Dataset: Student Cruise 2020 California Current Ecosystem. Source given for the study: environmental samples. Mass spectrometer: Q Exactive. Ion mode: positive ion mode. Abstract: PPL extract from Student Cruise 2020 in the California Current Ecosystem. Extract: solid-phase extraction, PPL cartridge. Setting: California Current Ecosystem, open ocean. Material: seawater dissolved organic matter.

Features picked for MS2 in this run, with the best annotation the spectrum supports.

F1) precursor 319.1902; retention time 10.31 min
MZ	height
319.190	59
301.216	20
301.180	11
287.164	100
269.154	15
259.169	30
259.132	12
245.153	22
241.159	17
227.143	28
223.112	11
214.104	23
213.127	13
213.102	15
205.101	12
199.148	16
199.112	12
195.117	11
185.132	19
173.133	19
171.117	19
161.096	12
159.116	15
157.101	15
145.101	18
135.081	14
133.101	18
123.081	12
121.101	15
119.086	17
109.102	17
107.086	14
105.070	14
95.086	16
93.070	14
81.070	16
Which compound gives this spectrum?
Composition C19H27O4+; not identified further.
Assigned peaks: m/z 319.190 C19H27O4+ (precursor); m/z 301.180 C19H25O3+; m/z 287.164 C18H23O3+; m/z 269.154 C18H21O2+; m/z 259.169 C17H23O2+; m/z 245.153 C16H21O2+; m/z 241.159 C17H21O+; m/z 227.143 C16H19O+; m/z 223.112 C16H15O+; m/z 213.127 C15H17O+; m/z 205.101 C16H13+; m/z 199.148 C15H19+; m/z 199.112 C14H15O+; m/z 185.132 C14H17+; m/z 173.133 C13H17+; m/z 171.117 C13H15+; m/z 161.096 C11H13O+; m/z 159.116 C12H15+; m/z 157.101 C12H13+; m/z 145.101 C11H13+; m/z 135.081 C9H11O+; m/z 133.101 C10H13+; m/z 123.081 C8H11O+; m/z 121.101 C9H13+; m/z 119.086 C9H11+; m/z 109.102 C8H13+; m/z 107.086 C8H11+; m/z 105.070 C8H9+; m/z 95.086 C7H11+; m/z 93.070 C7H9+; m/z 81.070 C6H9+

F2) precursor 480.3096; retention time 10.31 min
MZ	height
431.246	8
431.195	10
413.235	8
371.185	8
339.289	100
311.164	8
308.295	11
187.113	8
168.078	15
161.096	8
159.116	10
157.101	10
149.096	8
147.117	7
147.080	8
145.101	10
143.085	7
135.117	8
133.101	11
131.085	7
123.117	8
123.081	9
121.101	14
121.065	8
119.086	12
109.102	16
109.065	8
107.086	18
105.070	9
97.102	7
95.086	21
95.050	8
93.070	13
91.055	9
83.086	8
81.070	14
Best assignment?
Level 3: LPE 18:1 | C23H46NO7P | [M+H]+.
Assigned peaks: m/z 339.289 C21H39O3+; m/z 308.295 C20H38NO+; m/z 187.113 C13H15O+; m/z 168.078 C5H15NO3P+; m/z 161.096 C11H13O+; m/z 159.116 C12H15+; m/z 157.101 C12H13+; m/z 149.096 C10H13O+; m/z 147.117 C11H15+; m/z 147.080 C10H11O+; m/z 145.101 C11H13+; m/z 143.085 C11H11+; m/z 135.117 C10H15+; m/z 133.101 C10H13+; m/z 131.085 C10H11+; m/z 123.117 C9H15+; m/z 123.081 C8H11O+; m/z 121.101 C9H13+; m/z 121.065 C8H9O+; m/z 119.086 C9H11+; m/z 109.102 C8H13+; m/z 109.065 C7H9O+; m/z 107.086 C8H11+; m/z 105.070 C8H9+; m/z 97.102 C7H13+; m/z 95.086 C7H11+; m/z 95.050 C6H7O+; m/z 93.070 C7H9+; m/z 91.055 C7H7+; m/z 83.086 C6H11+; m/z 81.070 C6H9+

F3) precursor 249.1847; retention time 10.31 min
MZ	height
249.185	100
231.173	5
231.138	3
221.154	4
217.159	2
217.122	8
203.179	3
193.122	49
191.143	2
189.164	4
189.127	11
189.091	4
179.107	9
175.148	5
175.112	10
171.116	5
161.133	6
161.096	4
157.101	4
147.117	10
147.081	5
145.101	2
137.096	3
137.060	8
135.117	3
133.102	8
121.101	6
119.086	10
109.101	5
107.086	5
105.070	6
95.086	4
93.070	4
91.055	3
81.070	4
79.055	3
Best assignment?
Composition C16H25O2+; not identified further.
Assigned peaks: m/z 249.185 C16H25O2+ (precursor); m/z 221.154 C14H21O2+; m/z 217.159 C15H21O+; m/z 203.179 C15H23+; m/z 193.122 C12H17O2+; m/z 191.143 C13H19O+; m/z 189.164 C14H21+; m/z 189.127 C13H17O+; m/z 179.107 C11H15O2+; m/z 175.148 C13H19+; m/z 175.112 C12H15O+; m/z 161.133 C12H17+; m/z 161.096 C11H13O+; m/z 147.117 C11H15+; m/z 147.081 C10H11O+; m/z 145.101 C11H13+; m/z 137.096 C9H13O+; m/z 137.060 C8H9O2+; m/z 135.117 C10H15+; m/z 133.102 C10H13+; m/z 121.101 C9H13+; m/z 119.086 C9H11+; m/z 109.101 C8H13+; m/z 107.086 C8H11+; m/z 105.070 C8H9+; m/z 95.086 C7H11+; m/z 93.070 C7H9+; m/z 91.055 C7H7+; m/z 81.070 C6H9+; m/z 79.055 C6H7+

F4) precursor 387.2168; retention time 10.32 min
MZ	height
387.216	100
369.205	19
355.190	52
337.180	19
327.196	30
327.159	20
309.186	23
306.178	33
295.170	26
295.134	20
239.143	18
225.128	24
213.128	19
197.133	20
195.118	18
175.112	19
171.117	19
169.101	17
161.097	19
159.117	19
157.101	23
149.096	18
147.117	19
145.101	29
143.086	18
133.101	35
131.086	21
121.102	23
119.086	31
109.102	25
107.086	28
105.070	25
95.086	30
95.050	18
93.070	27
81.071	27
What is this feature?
Composition C23H31O5+; not identified further.
Assigned peaks: m/z 387.216 C23H31O5+ (precursor); m/z 355.190 C22H27O4+; m/z 337.180 C22H25O3+; m/z 327.196 C21H27O3+; m/z 327.159 C20H23O4+; m/z 309.186 C21H25O2+; m/z 295.170 C20H23O2+; m/z 225.128 C16H17O+; m/z 213.128 C15H17O+; m/z 197.133 C15H17+; m/z 195.118 C15H15+; m/z 175.112 C12H15O+; m/z 171.117 C13H15+; m/z 169.101 C13H13+; m/z 161.097 C11H13O+; m/z 159.117 C12H15+; m/z 157.101 C12H13+; m/z 149.096 C10H13O+; m/z 147.117 C11H15+; m/z 145.101 C11H13+; m/z 143.086 C11H11+; m/z 133.101 C10H13+; m/z 131.086 C10H11+; m/z 121.102 C9H13+; m/z 119.086 C9H11+; m/z 109.102 C8H13+; m/z 107.086 C8H11+; m/z 105.070 C8H9+; m/z 95.086 C7H11+; m/z 95.050 C6H7O+; m/z 93.070 C7H9+; m/z 81.071 C6H9+

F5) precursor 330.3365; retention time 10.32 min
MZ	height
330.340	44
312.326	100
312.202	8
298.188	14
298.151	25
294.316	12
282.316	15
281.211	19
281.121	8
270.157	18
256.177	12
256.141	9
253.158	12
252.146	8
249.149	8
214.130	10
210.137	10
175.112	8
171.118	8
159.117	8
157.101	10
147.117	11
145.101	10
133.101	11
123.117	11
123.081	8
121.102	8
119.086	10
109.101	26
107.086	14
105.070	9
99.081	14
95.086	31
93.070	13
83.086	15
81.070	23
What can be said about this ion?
C20H44NO2+; most likely C20H43NO2 as [M+H]+. No structure assigned.
Assigned peaks: m/z 330.340 C20H44NO2+ (precursor); m/z 312.326 C20H42NO+; m/z 294.316 C20H40N+; m/z 282.316 C19H40N+; m/z 123.117 C9H15+; m/z 121.102 C9H13+; m/z 109.101 C8H13+; m/z 107.086 C8H11+; m/z 99.081 C6H11O+; m/z 95.086 C7H11+; m/z 93.070 C7H9+; m/z 83.086 C6H11+; m/z 81.070 C6H9+

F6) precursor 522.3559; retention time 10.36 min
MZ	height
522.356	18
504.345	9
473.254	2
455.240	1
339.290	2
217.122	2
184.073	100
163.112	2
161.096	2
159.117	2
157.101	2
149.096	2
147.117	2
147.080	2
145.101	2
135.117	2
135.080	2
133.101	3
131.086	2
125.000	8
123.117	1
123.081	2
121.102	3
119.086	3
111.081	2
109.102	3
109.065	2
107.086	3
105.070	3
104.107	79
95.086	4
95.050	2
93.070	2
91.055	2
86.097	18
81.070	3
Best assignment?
Lipid: LPC 18:1 (C26H52NO7P, [M+H]+).
Assigned peaks: m/z 522.356 C26H53NO7P+ (precursor); m/z 504.345 C26H51NO6P+; m/z 184.073 C5H15NO4P+; m/z 125.000 C2H6O4P+; m/z 104.107 C5H14NO+; m/z 86.097 C5H12N+

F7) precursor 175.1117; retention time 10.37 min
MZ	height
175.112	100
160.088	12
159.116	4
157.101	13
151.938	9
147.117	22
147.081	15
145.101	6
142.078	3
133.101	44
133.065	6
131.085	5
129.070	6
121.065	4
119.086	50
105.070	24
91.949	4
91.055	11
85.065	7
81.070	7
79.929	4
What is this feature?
Composition C12H15O+; not identified further.
Assigned peaks: m/z 175.112 C12H15O+ (precursor); m/z 160.088 C11H12O+•; m/z 157.101 C12H13+; m/z 147.117 C11H15+; m/z 147.081 C10H11O+; m/z 145.101 C11H13+; m/z 133.101 C10H13+; m/z 133.065 C9H9O+; m/z 131.085 C10H11+; m/z 129.070 C10H9+; m/z 121.065 C8H9O+; m/z 119.086 C9H11+; m/z 105.070 C8H9+; m/z 91.055 C7H7+; m/z 85.065 C5H9O+; m/z 81.070 C6H9+

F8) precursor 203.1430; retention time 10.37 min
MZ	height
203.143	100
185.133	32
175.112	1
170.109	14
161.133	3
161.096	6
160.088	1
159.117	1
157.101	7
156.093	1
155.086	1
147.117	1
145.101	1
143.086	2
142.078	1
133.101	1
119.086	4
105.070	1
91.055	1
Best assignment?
Composition C14H19O+; not identified further.
Assigned peaks: m/z 203.143 C14H19O+ (precursor); m/z 185.133 C14H17+; m/z 175.112 C12H15O+; m/z 170.109 C13H14+•; m/z 161.133 C12H17+; m/z 161.096 C11H13O+; m/z 159.117 C12H15+; m/z 157.101 C12H13+; m/z 143.086 C11H11+; m/z 119.086 C9H11+

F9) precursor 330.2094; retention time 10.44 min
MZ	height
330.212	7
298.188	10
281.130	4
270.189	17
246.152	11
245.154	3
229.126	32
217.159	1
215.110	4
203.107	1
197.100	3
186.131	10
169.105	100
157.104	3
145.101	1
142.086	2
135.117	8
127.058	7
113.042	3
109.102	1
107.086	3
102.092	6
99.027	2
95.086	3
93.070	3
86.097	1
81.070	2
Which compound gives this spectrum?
C17H32NO3S+; most likely C17H31NO3S as [M+H]+. No structure assigned. Class: Carboxylic acids and derivatives.
Assigned peaks: m/z 330.212 C17H32NO3S+ (precursor); m/z 270.189 C15H28NOS+; m/z 246.152 C12H24NO2S+; m/z 229.126 C12H21O2S+; m/z 215.110 C11H19O2S+; m/z 186.131 C10H20NS+; m/z 169.105 C10H17S+; m/z 135.117 C10H15+; m/z 127.058 C7H11S+; m/z 102.092 C5H12NO+

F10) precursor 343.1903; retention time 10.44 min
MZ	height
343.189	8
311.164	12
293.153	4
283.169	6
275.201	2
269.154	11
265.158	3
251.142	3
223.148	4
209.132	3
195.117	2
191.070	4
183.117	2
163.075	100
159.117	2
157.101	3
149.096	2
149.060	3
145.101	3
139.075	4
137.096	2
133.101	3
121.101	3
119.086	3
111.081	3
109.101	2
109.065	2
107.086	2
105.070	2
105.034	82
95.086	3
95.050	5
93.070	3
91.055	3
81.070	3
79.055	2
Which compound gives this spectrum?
Composition C21H27O4+; not identified further.
Assigned peaks: m/z 343.189 C21H27O4+ (precursor); m/z 311.164 C20H23O3+; m/z 269.154 C18H21O2+; m/z 163.075 C10H11O2+; m/z 105.034 C7H5O+; m/z 95.050 C6H7O+

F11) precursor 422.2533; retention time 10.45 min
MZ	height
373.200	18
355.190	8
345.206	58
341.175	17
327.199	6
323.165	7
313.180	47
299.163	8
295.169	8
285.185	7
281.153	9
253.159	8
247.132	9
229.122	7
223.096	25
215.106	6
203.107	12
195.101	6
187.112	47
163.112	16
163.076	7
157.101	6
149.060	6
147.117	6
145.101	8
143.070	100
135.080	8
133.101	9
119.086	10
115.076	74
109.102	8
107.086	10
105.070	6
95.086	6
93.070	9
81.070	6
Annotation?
C23H36NO6+; most likely C23H32O6 as [M+NH4]+. No structure assigned.
Assigned peaks: m/z 355.190 C22H27O4+; m/z 345.206 C21H29O4+; m/z 341.175 C21H25O4+; m/z 323.165 C21H23O3+; m/z 313.180 C20H25O3+; m/z 295.169 C20H23O2+; m/z 229.122 C15H17O2+; m/z 223.096 C12H15O4+; m/z 203.107 C13H15O2+; m/z 195.101 C11H15O3+; m/z 187.112 C13H15O+; m/z 163.112 C11H15O+; m/z 163.076 C10H11O2+; m/z 157.101 C12H13+; m/z 149.060 C9H9O2+; m/z 147.117 C11H15+; m/z 145.101 C11H13+; m/z 143.070 C7H11O3+; m/z 135.080 C9H11O+; m/z 133.101 C10H13+; m/z 119.086 C9H11+; m/z 115.076 C6H11O2+; m/z 109.102 C8H13+; m/z 107.086 C8H11+; m/z 105.070 C8H9+; m/z 95.086 C7H11+; m/z 93.070 C7H9+; m/z 81.070 C6H9+

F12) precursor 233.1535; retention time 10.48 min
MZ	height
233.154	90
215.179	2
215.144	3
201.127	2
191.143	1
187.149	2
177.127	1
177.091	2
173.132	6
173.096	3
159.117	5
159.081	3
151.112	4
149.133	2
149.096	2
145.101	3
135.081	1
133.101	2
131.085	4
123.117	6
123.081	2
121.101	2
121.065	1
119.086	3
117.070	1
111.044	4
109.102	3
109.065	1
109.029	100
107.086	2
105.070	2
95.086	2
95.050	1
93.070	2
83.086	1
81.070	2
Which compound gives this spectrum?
Composition C15H21O2+; not identified further.
Assigned peaks: m/z 233.154 C15H21O2+ (precursor); m/z 173.132 C13H17+; m/z 159.117 C12H15+; m/z 123.117 C9H15+; m/z 111.044 C6H7O2+; m/z 109.029 C6H5O2+

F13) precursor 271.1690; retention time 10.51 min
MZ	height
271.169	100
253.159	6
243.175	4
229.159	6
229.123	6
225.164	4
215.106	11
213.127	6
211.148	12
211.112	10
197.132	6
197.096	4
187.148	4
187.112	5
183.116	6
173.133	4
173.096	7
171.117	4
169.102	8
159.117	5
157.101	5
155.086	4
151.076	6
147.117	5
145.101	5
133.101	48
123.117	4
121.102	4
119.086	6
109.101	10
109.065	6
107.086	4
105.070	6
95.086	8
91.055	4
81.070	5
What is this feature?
Composition C18H23O2+; not identified further.
Assigned peaks: m/z 271.169 C18H23O2+ (precursor); m/z 253.159 C18H21O+; m/z 243.175 C17H23O+; m/z 229.159 C16H21O+; m/z 229.123 C15H17O2+; m/z 225.164 C17H21+; m/z 215.106 C14H15O2+; m/z 213.127 C15H17O+; m/z 211.112 C15H15O+; m/z 197.132 C15H17+; m/z 197.096 C14H13O+; m/z 187.148 C14H19+; m/z 187.112 C13H15O+; m/z 173.133 C13H17+; m/z 173.096 C12H13O+; m/z 171.117 C13H15+; m/z 169.102 C13H13+; m/z 159.117 C12H15+; m/z 157.101 C12H13+; m/z 155.086 C12H11+; m/z 151.076 C9H11O2+; m/z 147.117 C11H15+; m/z 145.101 C11H13+; m/z 133.101 C10H13+; m/z 123.117 C9H15+; m/z 121.102 C9H13+; m/z 119.086 C9H11+; m/z 109.101 C8H13+; m/z 109.065 C7H9O+; m/z 107.086 C8H11+; m/z 105.070 C8H9+; m/z 95.086 C7H11+; m/z 91.055 C7H7+; m/z 81.070 C6H9+

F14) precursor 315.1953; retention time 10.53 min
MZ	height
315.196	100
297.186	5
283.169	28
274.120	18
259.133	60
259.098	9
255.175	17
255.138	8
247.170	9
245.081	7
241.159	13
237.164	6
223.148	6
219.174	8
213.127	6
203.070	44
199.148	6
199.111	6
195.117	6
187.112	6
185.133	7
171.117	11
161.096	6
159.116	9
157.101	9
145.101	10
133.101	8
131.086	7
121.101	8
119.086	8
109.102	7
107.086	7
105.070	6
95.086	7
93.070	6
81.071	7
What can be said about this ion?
Composition C20H27O3+; not identified further.
Assigned peaks: m/z 315.196 C20H27O3+ (precursor); m/z 297.186 C20H25O2+; m/z 283.169 C19H23O2+; m/z 259.133 C16H19O3+; m/z 255.175 C18H23O+; m/z 247.170 C16H23O2+; m/z 241.159 C17H21O+; m/z 237.164 C18H21+; m/z 223.148 C17H19+; m/z 219.174 C15H23O+; m/z 213.127 C15H17O+; m/z 203.070 C12H11O3+; m/z 199.148 C15H19+; m/z 195.117 C15H15+; m/z 187.112 C13H15O+; m/z 185.133 C14H17+; m/z 171.117 C13H15+; m/z 161.096 C11H13O+; m/z 159.116 C12H15+; m/z 157.101 C12H13+; m/z 145.101 C11H13+; m/z 133.101 C10H13+; m/z 131.086 C10H11+; m/z 121.101 C9H13+; m/z 119.086 C9H11+; m/z 109.102 C8H13+; m/z 107.086 C8H11+; m/z 105.070 C8H9+; m/z 95.086 C7H11+; m/z 93.070 C7H9+; m/z 81.071 C6H9+

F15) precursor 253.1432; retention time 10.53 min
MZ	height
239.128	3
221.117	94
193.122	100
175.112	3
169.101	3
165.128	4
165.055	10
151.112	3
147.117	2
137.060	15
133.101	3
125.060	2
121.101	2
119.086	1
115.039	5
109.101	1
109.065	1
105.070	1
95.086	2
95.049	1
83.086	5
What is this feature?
C14H21O4+; most likely C14H20O4 as [M+H]+. No structure assigned.
Assigned peaks: m/z 221.117 C13H17O3+; m/z 193.122 C12H17O2+; m/z 165.055 C9H9O3+; m/z 137.060 C8H9O2+; m/z 115.039 C5H7O3+; m/z 83.086 C6H11+
Possible structures for C14H20O4 [M+H]+ (probability): 0.09 COC(=O)CCC(=O)C1=C(C)C(=O)CCC1(C)C (in silico); 0.07 COC(=O)C1(C)CC2C(=O)CC1(C)C(=O)C2(C)C; 0.84 other

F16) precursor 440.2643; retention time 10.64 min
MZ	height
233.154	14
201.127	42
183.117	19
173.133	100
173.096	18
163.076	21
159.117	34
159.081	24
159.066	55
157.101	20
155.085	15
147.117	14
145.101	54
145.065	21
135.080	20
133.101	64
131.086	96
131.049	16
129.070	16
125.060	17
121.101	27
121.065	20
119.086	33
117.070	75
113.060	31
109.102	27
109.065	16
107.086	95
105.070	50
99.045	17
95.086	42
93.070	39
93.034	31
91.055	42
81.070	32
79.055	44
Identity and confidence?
C23H38NO7+; most likely C23H34O7 as [M+NH4]+. No structure assigned.
Assigned peaks: m/z 233.154 C15H21O2+; m/z 201.127 C14H17O+; m/z 183.117 C14H15+; m/z 173.133 C13H17+; m/z 173.096 C12H13O+; m/z 163.076 C10H11O2+; m/z 159.117 C12H15+; m/z 159.081 C11H11O+; m/z 159.066 C7H11O4+; m/z 157.101 C12H13+; m/z 155.085 C12H11+; m/z 147.117 C11H15+; m/z 145.101 C11H13+; m/z 145.065 C10H9O+; m/z 135.080 C9H11O+; m/z 133.101 C10H13+; m/z 131.086 C10H11+; m/z 131.049 C9H7O+; m/z 129.070 C10H9+; m/z 125.060 C7H9O2+; m/z 121.101 C9H13+; m/z 121.065 C8H9O+; m/z 119.086 C9H11+; m/z 117.070 C9H9+; m/z 113.060 C6H9O2+; m/z 109.102 C8H13+; m/z 109.065 C7H9O+; m/z 107.086 C8H11+; m/z 105.070 C8H9+; m/z 99.045 C5H7O2+; m/z 95.086 C7H11+; m/z 93.070 C7H9+; m/z 93.034 C6H5O+; m/z 91.055 C7H7+; m/z 81.070 C6H9+; m/z 79.055 C6H7+

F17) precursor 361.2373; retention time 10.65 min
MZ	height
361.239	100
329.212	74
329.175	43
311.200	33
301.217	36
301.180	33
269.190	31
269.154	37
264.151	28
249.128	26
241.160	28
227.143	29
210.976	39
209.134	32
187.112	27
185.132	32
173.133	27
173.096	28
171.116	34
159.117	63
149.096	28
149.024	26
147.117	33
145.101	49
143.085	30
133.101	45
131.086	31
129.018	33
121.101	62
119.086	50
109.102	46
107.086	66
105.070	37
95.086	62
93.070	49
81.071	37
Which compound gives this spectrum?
Composition C22H33O4+; not identified further.
Assigned peaks: m/z 361.239 C22H33O4+ (precursor); m/z 329.212 C21H29O3+; m/z 311.200 C21H27O2+; m/z 301.217 C20H29O2+; m/z 301.180 C19H25O3+; m/z 269.190 C19H25O+; m/z 264.151 C19H20O+•; m/z 241.160 C17H21O+; m/z 227.143 C16H19O+; m/z 187.112 C13H15O+; m/z 185.132 C14H17+; m/z 173.133 C13H17+; m/z 173.096 C12H13O+; m/z 171.116 C13H15+; m/z 159.117 C12H15+; m/z 149.096 C10H13O+; m/z 149.024 C8H5O3+; m/z 147.117 C11H15+; m/z 145.101 C11H13+; m/z 143.085 C11H11+; m/z 133.101 C10H13+; m/z 131.086 C10H11+; m/z 129.018 C5H5O4+; m/z 121.101 C9H13+; m/z 119.086 C9H11+; m/z 109.102 C8H13+; m/z 107.086 C8H11+; m/z 105.070 C8H9+; m/z 95.086 C7H11+; m/z 93.070 C7H9+; m/z 81.071 C6H9+
Possible structures (probability): 0.07 COC(=O)C1=CC2(OC)OC1CC1C3=C(C(C)C)CCC3(C)CCC12C as [M+H]+; 0.03 COC1=CC(C)C2CC3OC(OC)CC4C(C)C(O)CC(C2(C)C1=O)C34C as [M+H-H2O]+; 0.90 other

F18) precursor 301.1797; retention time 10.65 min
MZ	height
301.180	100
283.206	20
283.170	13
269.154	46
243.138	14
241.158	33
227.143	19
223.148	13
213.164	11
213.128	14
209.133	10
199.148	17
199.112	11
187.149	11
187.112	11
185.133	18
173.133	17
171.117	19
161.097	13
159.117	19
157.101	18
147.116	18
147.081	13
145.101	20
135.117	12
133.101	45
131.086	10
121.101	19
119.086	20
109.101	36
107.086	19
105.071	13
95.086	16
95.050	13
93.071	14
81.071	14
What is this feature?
Composition C19H25O3+; not identified further. Possibly an in-source product of F17.
Assigned peaks: m/z 301.180 C19H25O3+ (precursor); m/z 283.170 C19H23O2+; m/z 269.154 C18H21O2+; m/z 243.138 C16H19O2+; m/z 241.158 C17H21O+; m/z 227.143 C16H19O+; m/z 223.148 C17H19+; m/z 213.164 C16H21+; m/z 213.128 C15H17O+; m/z 209.133 C16H17+; m/z 199.148 C15H19+; m/z 199.112 C14H15O+; m/z 187.149 C14H19+; m/z 187.112 C13H15O+; m/z 185.133 C14H17+; m/z 173.133 C13H17+; m/z 171.117 C13H15+; m/z 161.097 C11H13O+; m/z 159.117 C12H15+; m/z 157.101 C12H13+; m/z 147.116 C11H15+; m/z 147.081 C10H11O+; m/z 145.101 C11H13+; m/z 135.117 C10H15+; m/z 133.101 C10H13+; m/z 131.086 C10H11+; m/z 121.101 C9H13+; m/z 119.086 C9H11+; m/z 109.101 C8H13+; m/z 107.086 C8H11+; m/z 105.071 C8H9+; m/z 95.086 C7H11+; m/z 95.050 C6H7O+; m/z 93.071 C7H9+; m/z 81.071 C6H9+
